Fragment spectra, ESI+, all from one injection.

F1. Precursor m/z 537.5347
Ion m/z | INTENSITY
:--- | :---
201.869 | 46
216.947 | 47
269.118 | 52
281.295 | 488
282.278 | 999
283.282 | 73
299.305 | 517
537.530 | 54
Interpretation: Ion C34H69N2O2+, likely [M+H]+ of C34H68N2O2; structure open. Likely class: Fatty Acyls. (p = 0.99). Elutes at 329 s.
Assigned peaks: 281.295 C18H37N2+; 282.278 C18H36NO+; 299.305 C18H39N2O+; 537.530 precursor
Chance of each structure for C34H68N2O2 [M+H]+: N-[2-(hexadecanoylamino)ethyl]hexadecanamide, CCCCCCCCCCCCCCCC(=O)NCCNC(=O)CCCCCCCCCCCCCCC: 59%; other: 41%

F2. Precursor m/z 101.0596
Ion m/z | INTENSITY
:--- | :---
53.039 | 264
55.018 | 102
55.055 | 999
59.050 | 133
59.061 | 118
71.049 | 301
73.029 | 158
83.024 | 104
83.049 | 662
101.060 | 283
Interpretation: Ion C5H9O2+, likely [M+H]+ of C5H8O2; structure open. Likely class: Lactones. (p = 0.93). Elutes at 5 s.
Assigned peaks: 53.039 C4H5+; 55.018 C3H3O+; 55.055 C4H7+; 59.050 C3H7O+; 71.049 C4H7O+; 73.029 C3H5O2+; 83.049 C5H7O+; 101.060 precursor
Chance of each structure for C5H8O2 [M+H]+: 5-valerolactone, O=C1CCCCO1: 46%; pent-2-enoic acid, CCC=CC(=O)O: 9%; 4-ethyloxetan-2-one, CCC1CC(=O)O1: 5%; other: 40%

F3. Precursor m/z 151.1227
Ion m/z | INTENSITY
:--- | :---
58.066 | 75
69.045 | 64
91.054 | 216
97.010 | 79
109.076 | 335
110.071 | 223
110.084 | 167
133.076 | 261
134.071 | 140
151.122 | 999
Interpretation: The ion is C9H15N2+. (p = 0.92). Elutes at 298 s.
Assigned peaks: 58.066 C3H8N+; 69.045 C3H5N2+; 91.054 C7H7+; 109.076 C6H9N2+; 151.122 precursor

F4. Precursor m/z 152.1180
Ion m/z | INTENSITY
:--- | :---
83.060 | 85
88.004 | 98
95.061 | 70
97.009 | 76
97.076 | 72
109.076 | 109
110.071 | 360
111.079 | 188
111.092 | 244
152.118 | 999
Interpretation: The ion is C8H14N3+. (p = 0.99). Elutes at 263 s.
Assigned peaks: 83.060 C4H7N2+; 95.061 C5H7N2+; 97.076 C5H9N2+; 109.076 C6H9N2+; 110.071 C5H8N3+; 111.092 C6H11N2+; 152.118 precursor

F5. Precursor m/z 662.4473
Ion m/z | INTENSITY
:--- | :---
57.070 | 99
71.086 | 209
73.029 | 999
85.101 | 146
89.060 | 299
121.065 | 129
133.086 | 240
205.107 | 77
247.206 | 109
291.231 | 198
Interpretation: Ion C34H64NO11+, likely [M+NH4]+ of C34H60O11; structure open. Likely class: Benzene and substituted derivatives. (p = 0.91). Elutes at 639 s.
Assigned peaks: 57.070 C4H9+; 71.086 C5H11+; 73.029 C3H5O2+; 85.101 C6H13+; 89.060 C4H9O2+; 121.065 C8H9O+; 133.086 C6H13O3+; 205.107 C9H17O5+; 247.206 C17H27O+; 291.231 C19H31O2+
Chance of each structure for C34H60O11 [M+NH4]+: CCCCCCCCCc1ccc(OCCOCCOCCOCCOCCOCCOCCOCCOCCOC=O)cc1 (in silico): 14%; CCCCCCCCCc1ccc(OCCOCCOCCOCCOCCOCCOCCOCCOCCC(=O)O)cc1: 13%; CCCCCCCCCc1ccc(OCCOCCOCCOCCOCCOCCOCCOCCOCC(=O)OC)cc1: 5%; other: 68%

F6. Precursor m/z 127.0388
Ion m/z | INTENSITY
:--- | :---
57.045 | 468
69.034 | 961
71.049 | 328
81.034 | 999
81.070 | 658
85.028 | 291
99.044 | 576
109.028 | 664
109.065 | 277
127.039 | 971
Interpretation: The ion is C6H7O3+. (p = 0.98). Elutes at 4 s.
Assigned peaks: 69.034 C4H5O+; 71.049 C4H7O+; 81.034 C5H5O+; 85.028 C4H5O2+; 99.044 C5H7O2+; 109.028 C6H5O2+; 127.039 precursor

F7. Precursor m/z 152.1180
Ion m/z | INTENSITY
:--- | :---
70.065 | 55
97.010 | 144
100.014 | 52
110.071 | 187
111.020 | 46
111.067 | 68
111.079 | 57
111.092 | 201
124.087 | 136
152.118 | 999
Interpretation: The ion is C8H14N3+. (p = 0.99). Elutes at 290 s.
Assigned peaks: 70.065 C4H8N+; 110.071 C5H8N3+; 111.092 C6H11N2+; 124.087 C6H10N3+; 152.118 precursor

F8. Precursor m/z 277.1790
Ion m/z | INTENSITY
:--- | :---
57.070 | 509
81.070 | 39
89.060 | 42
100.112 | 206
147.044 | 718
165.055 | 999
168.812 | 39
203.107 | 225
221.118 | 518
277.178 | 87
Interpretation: Ion C17H25O3+, likely [M+H]+ of C17H24O3; structure open. Likely class: Cinnamic acids and derivatives. (p = 0.99). Elutes at 628 s.
Assigned peaks: 57.070 C4H9+; 147.044 C9H7O2+; 165.055 C9H9O3+; 203.107 C13H15O2+; 221.118 C13H17O3+; 277.178 precursor
Chance of each structure for C17H24O3 [M+H]+: 3,5-Di-tert-butyl-4-hydroxycinnamic acid, (E)-, CC(C)(C)c1cc(C=CC(=O)O)cc(C(C)(C)C)c1O: 55%; 6,8-ditert-butyl-2-hydroxy-2,3-dihydrochromen-4-one, CC(C)(C)c1cc2c(c(C(C)(C)C)c1)OC(O)CC2=O: 4%; other: 41%

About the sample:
Instrument: Q Exactive
Study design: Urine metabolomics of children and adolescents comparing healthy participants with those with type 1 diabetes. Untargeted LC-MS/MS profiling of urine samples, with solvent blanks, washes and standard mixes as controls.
Run details: method: C18 RP-UHPLC positive mode, Q Exactive; run type: blank
Dataset: SEED Grants - - Urine
